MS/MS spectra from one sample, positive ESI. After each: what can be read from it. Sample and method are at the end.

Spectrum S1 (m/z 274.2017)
peaks = [(57.070, 13, "C4H9+"), (71.086, 15, "C5H11+"), (74.060, 2), (81.070, 1), (84.045, 7, "C4H6NO+"), (102.055, 37, "C4H8NO2+"), (103.058, 2), (107.049, 1), (109.101, 1), (116.071, 61, "C5H10NO2+"), (117.074, 3), (147.081, 1), (162.076, 12, "C6H12NO4+"), (163.079, 1), (180.081, 2), (214.181, 79, "C12H24NO2+ (C2H4O2 lost)"), (215.184, 11), (274.202, 100, "C14H28NO4+ (precursor)")]
Assignment: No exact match. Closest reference: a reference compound, CCCCCCCCNC(CC(=O)O)C(=O)O ([M+H]+ 246.1700), shifted by +28.0313 (+C2H4). 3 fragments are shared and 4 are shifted. That gives C14H27NO4 ([M+H]+). Treat the relationship as a lead only. It comes off at 163 s.

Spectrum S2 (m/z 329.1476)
peaks = [(70.066, 7, "C4H8N+"), (72.081, 10, "C4H10N+"), (81.070, 3, "C6H9+"), (86.097, 16, "C5H12N+"), (93.070, 3, "C7H9+"), (105.070, 3, "C8H9+"), (107.086, 4, "C8H11+"), (109.101, 4, "C8H13+"), (119.086, 4, "C9H11+"), (120.081, 4, "C8H10N+"), (131.086, 4, "C10H11+"), (132.043, 5, "C6H7NNaO+"), (133.102, 3, "C10H13+"), (143.086, 4, "C11H11+"), (145.102, 4, "C11H13+"), (147.081, 5, "C10H11O+"), (173.096, 4, "C12H13O+"), (187.113, 4, "C13H15O+"), (191.056, 12, "C8H10NNaO3+•"), (204.064, 4, "C9H11NNaO3+"), (209.133, 3), (239.180, 3), (248.164, 4, "C15H22NO2+ (CNNaO2 lost)"), (249.164, 4), (267.175, 10), (297.124, 3), (313.180, 3), (329.148, 100, "C16H22N2NaO4+ (precursor)")]
Assignment: Ion formula C16H22N2NaO4+; adduct and structure open. This ion alone may not settle the call. It comes off at 150 s.

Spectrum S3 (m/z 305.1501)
peaks = [(95.086, 8, "C7H11+"), (108.081, 5, "C7H10N+"), (120.081, 3), (122.060, 5, "C7H8NO+"), (124.076, 15, "C7H10NO+"), (136.076, 8, "C8H10NO+"), (138.092, 17, "C8H12NO+"), (150.055, 5, "C8H8NO2+"), (164.071, 17, "C9H10NO2+"), (166.087, 20, "C9H12NO2+"), (168.102, 3), (180.102, 78, "C10H14NO2+"), (181.106, 9), (182.082, 5, "C9H12NO3+"), (200.108, 8, "C13H14NO+"), (214.123, 7, "C14H16NO+ (C2H5NO3 lost)"), (217.134, 5, "C13H17N2O+ (C3H4O3 lost)"), (219.138, 10, "C14H19O2+ (C2H2N2O2 lost)"), (242.118, 8, "C15H16NO2+ (CH5NO2 lost)"), (243.149, 4, "C15H19N2O+ (CH2O3 lost)"), (245.129, 75, "C14H17N2O2+ (C2H4O2 lost)"), (245.165, 9), (246.132, 13), (259.145, 6, "C15H19N2O2+ (CH2O2 lost)"), (265.144, 4, "C15H21O4+ (CN2 lost)"), (287.139, 100, "C16H19N2O3+ (H2O lost)"), (288.143, 18), (305.150, 16, "C16H21N2O4+ (precursor)")]
Assignment: Ion C16H21N2O4+, likely [M+H]+ of C16H20N2O4; structure open. It comes off at 169 s.
Ranked candidates for C16H20N2O4 [M+H]+: CCC1=C(C=C2NC(=O)C(CCC(=O)O)=C2C)NC(=O)C1C, p=0.06; CCC1C(=O)NC(C=C2NC(=O)C(CCC(=O)O)=C2C)=C1C, p=0.04; none of these, p=0.90

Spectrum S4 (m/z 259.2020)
peaks = [(69.070, 4, "C5H9+"), (86.097, 100, "C5H12N+"), (87.100, 5), (91.054, 2), (109.029, 4, "C6H5O2+"), (117.070, 3), (119.086, 6, "C9H11+"), (125.060, 12, "C7H9O2+"), (133.102, 5, "C10H13+"), (135.117, 2), (143.071, 2), (143.086, 2), (146.118, 30, "C7H16NO2+"), (147.122, 3), (161.096, 15), (163.112, 2), (172.953, 2), (179.107, 11), (189.092, 20), (190.095, 2), (197.084, 2), (199.181, 2), (207.102, 16), (208.105, 2), (223.144, 2), (225.112, 8), (243.123, 2), (259.202, 4, "C13H27N2O3+ (precursor)")]
Assignment: Ion C13H27N2O3+, likely [M+H]+ of C13H26N2O3; structure open. It comes off at 156 s.
Ranked candidates for C13H26N2O3 [M+H]+: Leu-leu-ome, COC(=O)C(CC(C)C)NC(=O)C(N)CC(C)C, p=0.13; none of these, p=0.87

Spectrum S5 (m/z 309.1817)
peaks = [(55.055, 17, "C4H7+"), (69.070, 2), (81.070, 2), (83.086, 37, "C6H11+"), (84.089, 3), (86.097, 2), (95.086, 2), (121.029, 2), (124.076, 2), (126.022, 1), (126.092, 100, "C7H12NO+"), (127.095, 8), (138.092, 7, "C8H12NO+"), (164.071, 1), (166.087, 60, "C9H12NO2+"), (167.034, 2), (167.090, 6), (184.098, 15, "C9H14NO3+"), (185.101, 2), (228.048, 7), (229.056, 2), (245.070, 3), (247.149, 1), (265.159, 3), (274.092, 2), (291.171, 42, "C16H23N2O3+ (H2O lost)"), (292.174, 8), (309.183, 3, "C16H25N2O4+ (precursor)")]
Assignment: Best formula C16H24N2O4 as [M+H]+; not identified further. It comes off at 164 s.

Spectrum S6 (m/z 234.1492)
peaks = [(59.050, 7, "C3H7O+"), (120.081, 1, "C8H10N+"), (133.053, 1), (137.084, 4, "C8H11NO+•"), (147.068, 3), (148.076, 24, "C9H10NO+ (C5H10O lost)"), (149.079, 2), (150.092, 4, "C9H12NO+ (C5H8O lost)"), (159.065, 5), (162.092, 2, "C10H12NO+ (C4H8O lost)"), (163.100, 3), (164.071, 1, "C9H10NO2+ (C5H10 lost)"), (164.108, 3, "C10H14NO+ (C4H6O lost)"), (176.107, 21, "C11H14NO+ (C3H6O lost)"), (177.111, 2), (178.123, 2, "C11H16NO+ (C3H4O lost)"), (188.108, 5, "C12H14NO+ (C2H6O lost)"), (190.123, 4, "C12H16NO+ (C2H4O lost)"), (191.132, 2), (192.103, 4, "C11H14NO2+ (C3H6 lost)"), (192.139, 26, "C12H18NO+ (C2H2O lost)"), (193.143, 3), (201.116, 4, "C13H15NO+•"), (204.103, 2, "C12H14NO2+ (C2H6 lost)"), (206.155, 1, "C13H20NO+ (CO lost)"), (216.139, 29, "C14H18NO+ (H2O lost)"), (217.142, 4), (234.149, 100, "C14H20NO2+ (precursor)")]
Assignment: Ion formula C14H20NO2+; adduct and structure open. It comes off at 152 s.

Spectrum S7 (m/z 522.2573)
peaks = [(70.066, 51, "C4H8N+"), (72.081, 18, "C4H10N+"), (83.061, 13, "C4H7N2+"), (84.045, 17, "C4H6NO+"), (86.097, 100, "C5H12N+"), (87.100, 7), (88.039, 13, "C3H6NO2+"), (101.071, 10, "C4H9N2O+"), (104.053, 8), (110.072, 12, "C5H8N3+"), (120.081, 62, "C8H10N+"), (129.066, 12, "C5H9N2O2+"), (136.076, 40, "C8H10NO+"), (141.066, 7, "C6H9N2O2+"), (143.118, 9, "C7H15N2O+"), (166.087, 22, "C9H12NO2+"), (169.134, 13, "C9H17N2O+"), (196.145, 34, "C10H18N3O+"), (197.129, 43, "C10H17N2O2+"), (201.124, 7, "C9H17N2O3+"), (214.156, 22, "C10H20N3O2+"), (224.140, 9, "C11H18N3O2+"), (225.124, 9, "C11H17N2O3+"), (229.155, 9, "C11H21N2O3+"), (244.094, 7, "C9H14N3O5+"), (281.114, 9, "C13H17N2O5+"), (295.165, 7, "C15H23N2O4+"), (340.151, 7, "C15H22N3O6+")]
Assignment: Ion C24H36N5O8+, likely [M+H]+ of C24H35N5O8; structure open. It comes off at 151 s.
Ranked candidates for C24H35N5O8 [M+H]+: CC(C)CC(NC(=O)C(N)CCC(N)=O)C(=O)NC(CC(=O)O)C(=O)NC(Cc1ccccc1)C(=O)O (in silico), p=0.15; CCC(C)C(NC(=O)C(N)CCC(N)=O)C(=O)NC(CC(=O)O)C(=O)NC(Cc1ccccc1)C(=O)O (in silico), p=0.05; none of these, p=0.80

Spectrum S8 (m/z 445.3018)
peaks = [(69.070, 3), (70.065, 17, "C4H8N+"), (72.081, 16, "C4H10N+"), (74.060, 7, "C3H8NO+"), (84.045, 6, "C4H6NO+"), (86.097, 100, "C5H12N+"), (87.100, 6), (101.071, 7, "C4H9N2O+"), (109.101, 7, "C8H13+"), (110.072, 3), (120.081, 7, "C8H10N+"), (132.102, 6, "C6H14NO2+"), (136.076, 5, "C8H10NO+"), (157.134, 18, "C8H17N2O+"), (173.129, 7, "C8H17N2O2+"), (178.123, 11, "C11H16NO+"), (185.129, 10, "C9H17N2O2+"), (185.165, 4, "C10H21N2O+"), (187.145, 40, "C9H19N2O2+"), (188.148, 4), (197.129, 9, "C10H17N2O2+"), (201.124, 5, "C9H17N2O3+"), (215.139, 28, "C10H19N2O3+"), (229.155, 3), (231.171, 17, "C11H23N2O3+"), (233.150, 4, "C10H21N2O4+"), (243.134, 15, "C11H19N2O4+"), (254.048, 6)]
Assignment: Ion C21H41N4O6+, likely [M+H]+ of C21H40N4O6; structure open. It comes off at 149 s.

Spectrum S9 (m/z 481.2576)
peaks = [(60.081, 29, "C3H10N+"), (70.066, 37, "C4H8N+"), (72.081, 14, "C4H10N+"), (81.070, 8, "C6H9+"), (85.029, 100, "C4H5O2+"), (86.097, 43, "C5H12N+"), (95.086, 8, "C7H11+"), (107.086, 7, "C8H11+"), (110.072, 13), (120.081, 24, "C8H10N+"), (126.022, 76, "C2H8NO3S+"), (136.076, 11, "C8H10NO+"), (137.060, 16, "C8H9O2+"), (144.102, 20, "C7H14NO2+"), (149.133, 30, "C11H17+"), (159.092, 11, "C10H11N2+"), (159.117, 10, "C12H15+"), (167.143, 21, "C11H19O+"), (180.102, 29, "C10H14NO2+"), (221.129, 14, "C12H17N2O2+"), (231.159, 40, "C12H23O4+"), (302.143, 20, "C14H24NO4S+"), (303.170, 9), (320.153, 11, "C14H26NO5S+"), (355.260, 10, "C19H35N2O4+"), (356.244, 56, "C19H34NO5+"), (357.247, 13), (481.259, 88, "C21H41N2O8S+ (precursor)")]
Assignment: Ion C21H41N2O8S+, likely [M+H]+ of C21H40N2O8S; structure open. It comes off at 165 s.
Ranked candidates for C21H40N2O8S [M+H]+: C[N+](C)(C)CC(CC(=O)[O-])OC(=O)CCCCCCCCCCC(=O)NCCS(=O)(=O)O (in silico), p=0.21; none of these, p=0.79

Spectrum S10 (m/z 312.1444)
peaks = [(70.066, 2), (81.070, 2), (86.097, 4), (95.086, 2), (96.081, 3), (101.023, 2), (110.060, 3), (120.081, 3), (124.076, 100, "C7H10NO+"), (125.080, 8), (126.092, 4), (138.092, 18, "C8H12NO+"), (166.087, 32, "C9H12NO2+"), (167.090, 3), (184.097, 2), (192.102, 2), (194.118, 3), (206.118, 6, "C12H16NO2+"), (234.113, 16, "C13H16NO3+ (C2H6O3 lost)"), (235.116, 2), (248.128, 7, "C14H18NO3+ (CH2O2 + H2O lost)"), (252.123, 2), (267.175, 5), (276.123, 11, "C15H18NO4+ (2 H2O lost)"), (294.134, 20, "C15H20NO5+ (H2O lost)"), (295.137, 4), (295.206, 2), (312.145, 12, "C15H22NO6+ (precursor)")]
Assignment: Ion C15H22NO6+, likely [M+H]+ of C15H21NO6; structure open. It comes off at 157 s.
Ranked candidates for C15H21NO6 [M+H]+: Domoic acid, CC(=CC=CC(C)C(=O)O)C1CNC(C(=O)O)C1CC(=O)O, p=0.14; none of these, p=0.86

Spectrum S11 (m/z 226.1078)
peaks = [(81.070, 11, "C6H9+"), (84.960, 39), (86.097, 15, "C5H12N+"), (95.086, 21, "C7H11+"), (109.101, 12, "C8H13+"), (120.081, 13, "C8H10N+"), (121.102, 13, "C9H13+"), (124.076, 100, "C7H10NO+"), (126.092, 16, "C7H12NO+"), (134.061, 20, "C8H8NO+ (C3H8O3 lost)"), (138.092, 31, "C8H12NO+ (C3H4O3 lost)"), (143.997, 19), (148.076, 42, "C9H10NO+ (C2H6O3 lost)"), (152.071, 13, "C8H10NO2+ (C3H6O2 lost)"), (161.969, 15), (162.008, 53), (163.941, 13), (164.107, 43, "C10H14NO+ (CH2O3 lost)"), (165.091, 13, "C10H13O2+ (CH3NO2 lost)"), (166.087, 83, "C9H12NO2+ (C2H4O2 lost)"), (167.090, 11), (180.102, 16, "C10H14NO2+ (CH2O2 lost)"), (181.951, 11), (192.103, 49), (194.082, 21, "C10H12NO3+ (CH4O lost)"), (208.097, 21, "C11H14NO3+ (H2O lost)"), (210.113, 58), (226.108, 11, "C11H16NO4+ (precursor)")]
Assignment: Ion C11H16NO4+, likely [M+H]+ of C11H15NO4; structure open. It comes off at 149 s.

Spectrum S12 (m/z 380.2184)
peaks = [(56.050, 3), (70.065, 5, "C4H8N+"), (72.081, 5, "C4H10N+"), (74.060, 9, "C3H8NO+"), (81.070, 2), (84.045, 3), (86.097, 27, "C5H12N+"), (101.071, 18, "C4H9N2O+"), (110.072, 2), (120.081, 14, "C8H10N+"), (124.076, 3), (126.022, 3), (136.076, 3), (142.123, 4, "C8H16NO+"), (143.118, 7, "C7H15N2O+"), (166.087, 7, "C9H12NO2+"), (168.102, 3), (176.107, 2), (187.145, 100, "C9H19N2O2+"), (188.148, 10), (215.139, 21, "C10H19N2O3+"), (216.143, 2), (221.129, 13, "C12H17N2O2+"), (235.148, 2), (249.124, 3), (279.171, 2), (281.154, 4), (283.170, 4)]
Assignment: Ion C19H30N3O5+, likely [M+H]+ of C19H29N3O5; structure open. It comes off at 150 s.
Ranked candidates for C19H29N3O5 [M+H]+: Thr-Ile-Phe, CCC(C)C(NC(=O)C(N)C(C)O)C(=O)NC(Cc1ccccc1)C(=O)O, p=0.44; Thr-Leu-Phe, CC(C)CC(NC(=O)C(N)C(C)O)C(=O)NC(Cc1ccccc1)C(=O)O, p=0.07; none of these, p=0.49

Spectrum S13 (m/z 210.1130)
peaks = [(67.055, 3), (70.065, 3), (81.070, 2), (83.086, 3), (86.956, 3), (88.953, 7), (95.086, 8, "C7H11+"), (96.081, 3), (122.097, 3), (123.081, 6, "C8H11O+ (C3H5NO2 lost)"), (124.076, 100, "C7H10NO+ (C4H6O2 lost)"), (125.080, 9), (126.092, 7, "C7H12NO+ (C4H4O2 lost)"), (137.097, 3), (140.108, 3), (146.030, 2), (150.091, 3), (152.071, 3), (164.107, 20, "C10H14NO+ (CH2O2 lost)"), (165.091, 9, "C10H13O2+ (CH3NO lost)"), (165.111, 3), (167.094, 3), (168.103, 3), (192.103, 14, "C11H14NO2+ (H2O lost)"), (193.087, 2), (194.082, 2), (194.118, 5), (210.113, 39, "C11H16NO3+ (precursor)")]
Assignment: Ion formula C11H16NO3+; adduct and structure open. It comes off at 164 s.

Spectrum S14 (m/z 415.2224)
peaks = [(70.065, 16, "C4H8N+"), (72.081, 100, "C4H10N+"), (86.097, 59, "C5H12N+"), (107.049, 24, "C7H7O+"), (120.081, 7, "C8H10N+"), (127.087, 10, "C6H11N2O+"), (137.060, 40, "C8H9O2+"), (143.118, 7, "C7H15N2O+"), (149.060, 10, "C9H9O2+"), (159.092, 11, "C10H11N2+"), (170.060, 5, "C11H8NO+"), (179.071, 10, "C10H11O3+"), (185.166, 13, "C10H21N2O+"), (187.087, 5, "C11H11N2O+"), (188.071, 14, "C11H10NO2+"), (205.098, 9, "C11H13N2O2+"), (213.160, 6, "C11H21N2O2+"), (220.134, 87, "C13H18NO2+"), (221.137, 12), (229.155, 6, "C11H21N2O3+"), (237.160, 59, "C13H21N2O2+"), (238.164, 8), (249.160, 5, "C14H21N2O2+"), (250.144, 67, "C14H20NO3+"), (251.148, 11), (267.171, 50, "C14H23N2O3+"), (268.174, 8), (415.223, 30, "C23H31N2O5+ (precursor)")]
Assignment: Ion C23H31N2O5+, likely [M+H]+ of C23H30N2O5; structure open. It comes off at 166 s.
Ranked candidates for C23H30N2O5 [M+H]+: COc1cc(CCC(=O)NCCCCNC(=O)CCc2ccc(O)cc2)ccc1O (in silico), p=0.21; none of these, p=0.79

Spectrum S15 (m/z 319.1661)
peaks = [(108.081, 24, "C7H10N+"), (124.076, 55, "C7H10NO+"), (126.092, 8, "C7H12NO+"), (136.076, 42, "C8H10NO+"), (138.092, 7, "C8H12NO+"), (144.081, 8, "C10H10N+"), (150.092, 32, "C9H12NO+"), (152.071, 70, "C8H10NO2+"), (153.074, 8), (159.092, 20, "C10H11N2+"), (160.095, 7), (164.071, 7, "C9H10NO2+"), (166.087, 49, "C9H12NO2+"), (178.087, 16, "C10H12NO2+"), (194.082, 100, "C10H12NO3+"), (195.091, 37), (196.098, 89, "C10H14NO3+"), (197.101, 12), (231.150, 17, "C14H19N2O+ (C3H4O3 lost)"), (246.137, 10, "C14H18N2O2+•"), (257.165, 35, "C16H21N2O+ (CH2O3 lost)"), (258.169, 7), (259.144, 25, "C15H19N2O2+ (C2H4O2 lost)"), (273.160, 13, "C16H21N2O2+ (CH2O2 lost)"), (283.144, 11, "C17H19N2O2+ (2 H2O lost)"), (301.155, 97, "C17H21N2O3+ (H2O lost)"), (302.158, 23), (319.166, 90, "C17H23N2O4+ (precursor)")]
Assignment: Ion formula C17H23N2O4+; adduct and structure open. It comes off at 153 s.

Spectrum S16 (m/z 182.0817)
peaks = [(72.937, 7), (90.948, 3), (91.054, 1), (93.070, 1), (113.964, 14), (123.044, 1), (131.975, 6), (136.076, 95, "C8H10NO+ (CH2O2 lost)"), (137.080, 8), (138.092, 1), (140.071, 2), (141.959, 4), (142.050, 1), (142.123, 2), (148.977, 1), (154.990, 1), (159.969, 5), (164.071, 100, "C9H10NO2+ (H2O lost)"), (165.074, 10), (166.086, 2), (182.082, 1, "C9H12NO3+ (precursor)")]
Assignment: Ion C9H12NO3+, likely [M+H]+ of C9H11NO3; structure open. It comes off at 167 s.

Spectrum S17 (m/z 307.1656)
peaks = [(86.097, 1), (124.076, 4), (126.022, 1), (126.092, 5, "C7H12NO+"), (136.076, 12, "C8H10NO+"), (137.080, 1), (138.092, 31, "C8H12NO+"), (139.095, 3), (152.071, 17, "C8H10NO2+"), (153.074, 1), (164.071, 100, "C9H10NO2+"), (165.074, 11), (170.081, 5, "C8H12NO3+"), (182.082, 25, "C9H12NO3+"), (183.085, 2), (289.155, 2), (307.165, 3, "C16H23N2O4+ (precursor)")]
Assignment: Ion formula C16H23N2O4+; adduct and structure open. It comes off at 150 s.

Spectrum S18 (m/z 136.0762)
peaks = [(53.039, 3, "C4H5+ (C4H5NO lost)"), (67.055, 4, "C5H7+ (C3H3NO lost)"), (71.029, 12), (72.028, 3), (79.055, 3, "C6H7+ (C2H3NO lost)"), (80.035, 3), (81.034, 1), (81.070, 4, "C6H9+ (C2HNO lost)"), (91.054, 33, "C7H7+ (CH3NO lost)"), (92.058, 3), (93.057, 3), (93.070, 9, "C7H9+ (HNCO lost)"), (94.065, 7, "C6H8N+ (C2H2O lost)"), (95.049, 3, "C6H7O+ (C2H3N lost)"), (95.086, 1), (96.044, 4, "C5H6NO+ (C3H4 lost)"), (107.086, 1), (108.081, 5, "C7H10N+ (CO lost)"), (109.065, 3, "C7H9O+ (HCN lost)"), (110.035, 1), (110.060, 3, "C6H8NO+ (C2H2 lost)"), (118.065, 16, "C8H8N+ (H2O lost)"), (119.036, 3), (119.050, 3, "C8H7O+ (NH3 lost)"), (120.045, 3, "C7H6NO+ (CH4 lost)"), (122.037, 3), (126.055, 3), (136.076, 100, "C8H10NO+ (precursor)")]
Assignment: Ion formula C8H10NO+; adduct and structure open. Co-elutes with S16, which gives this ion as a fragment: possibly formed in the source. It comes off at 168 s.

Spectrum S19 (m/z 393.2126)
peaks = [(70.065, 17, "C4H8N+"), (72.081, 7, "C4H10N+"), (86.097, 37, "C5H12N+"), (104.053, 7), (110.072, 3), (116.071, 3), (120.081, 100, "C8H10N+"), (121.084, 8), (126.022, 4), (129.103, 4), (132.102, 3), (136.076, 3), (143.118, 16, "C7H15N2O+"), (166.087, 7, "C9H12NO2+"), (171.113, 3), (175.087, 2), (183.113, 4), (201.124, 7, "C9H17N2O3+"), (217.097, 8, "C12H13N2O2+"), (223.108, 15, "C11H15N2O3+"), (224.092, 3), (229.118, 5, "C10H17N2O4+"), (234.124, 5, "C12H16N3O2+"), (235.108, 4), (245.092, 3), (262.119, 6, "C13H16N3O3+"), (263.103, 3), (263.139, 8, "C14H19N2O3+")]
Assignment: Ion C19H29N4O5+, likely [M+H]+ of C19H28N4O5; structure open. It comes off at 149 s.

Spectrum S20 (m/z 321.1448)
peaks = [(67.055, 4, "C5H7+"), (81.070, 8, "C6H9+"), (86.097, 5, "C5H12N+"), (95.086, 20, "C7H11+"), (108.081, 7, "C7H10N+"), (109.101, 5, "C8H13+"), (119.086, 5, "C9H11+"), (124.076, 6, "C7H10NO+"), (126.022, 10), (136.076, 15, "C8H10NO+"), (138.092, 7, "C8H12NO+"), (164.071, 8, "C9H10NO2+"), (168.102, 8, "C9H14NO2+"), (180.102, 5, "C10H14NO2+"), (196.098, 12, "C10H14NO3+"), (229.134, 12, "C14H17N2O+ (C2H4O4 lost)"), (230.118, 6, "C14H16NO2+ (C2H5NO3 lost)"), (257.129, 100, "C15H17N2O2+ (CH2O2 + H2O lost)"), (258.113, 64, "C15H16NO3+ (CH5NO2 lost)"), (258.132, 18), (259.116, 13), (259.146, 4, "C15H19N2O2+ (CH2O3 lost)"), (285.124, 16, "C16H17N2O3+ (2 H2O lost)"), (286.108, 12, "C16H16NO4+ (H2O + NH3 lost)"), (303.134, 43, "C16H19N2O4+ (H2O lost)"), (304.118, 80, "C16H18NO5+ (NH3 lost)"), (304.158, 6), (305.122, 17)]
Assignment: Ion formula C16H21N2O5+; adduct and structure open. It comes off at 167 s.

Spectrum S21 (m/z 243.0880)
peaks = [(164.107, 1), (172.087, 15, "C10H10N3+ (C2HNO2 lost)"), (173.091, 2), (174.103, 1), (190.098, 1), (192.102, 1), (198.067, 2, "C11H8N3O+ (CH3NO lost)"), (200.083, 3, "C11H10N3O+ (HNCO lost)"), (216.077, 14, "C11H10N3O2+ (HCN lost)"), (217.081, 2), (218.093, 1), (243.088, 100, "C12H11N4O2+ (precursor)")]
Assignment: C12H10N4O2, seen as [M+H]+. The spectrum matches lumichrome, Cc1cc2nc3[nH]c(=O)[nH]c(=O)c3nc2cc1C (MSI level 2). It comes off at 163 s.

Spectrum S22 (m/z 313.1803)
peaks = [(70.065, 5), (81.070, 6, "C6H9+"), (86.097, 6), (95.086, 13, "C7H11+"), (107.086, 7, "C8H11+"), (116.071, 8), (119.086, 5, "C9H11+"), (124.076, 6), (131.086, 6, "C10H11+"), (133.102, 9, "C10H13+"), (143.086, 19, "C11H11+"), (145.102, 9, "C11H13+"), (147.081, 5, "C10H11O+"), (161.096, 13, "C11H13O+"), (173.097, 52, "C12H13O+"), (174.100, 8), (181.102, 5, "C14H13+"), (187.112, 9, "C13H15O+"), (197.097, 11, "C14H13O+"), (199.113, 6, "C14H15O+"), (209.133, 6, "C16H17+"), (211.112, 20, "C15H15O+"), (225.128, 5, "C16H17O+ (C4H8O2 lost)"), (249.164, 7, "C19H21+ (CH2O2 + H2O lost)"), (267.175, 100, "C19H23O+ (CH2O2 lost)"), (268.178, 24), (269.191, 5, "C19H25O+ (CO2 lost)"), (313.180, 6, "C20H25O3+ (precursor)")]
Assignment: Ion formula C20H25O3+; adduct and structure open. It comes off at 164 s.

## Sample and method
Source: Mus musculus
MS platform: Q Exactive
Material: feces
Study: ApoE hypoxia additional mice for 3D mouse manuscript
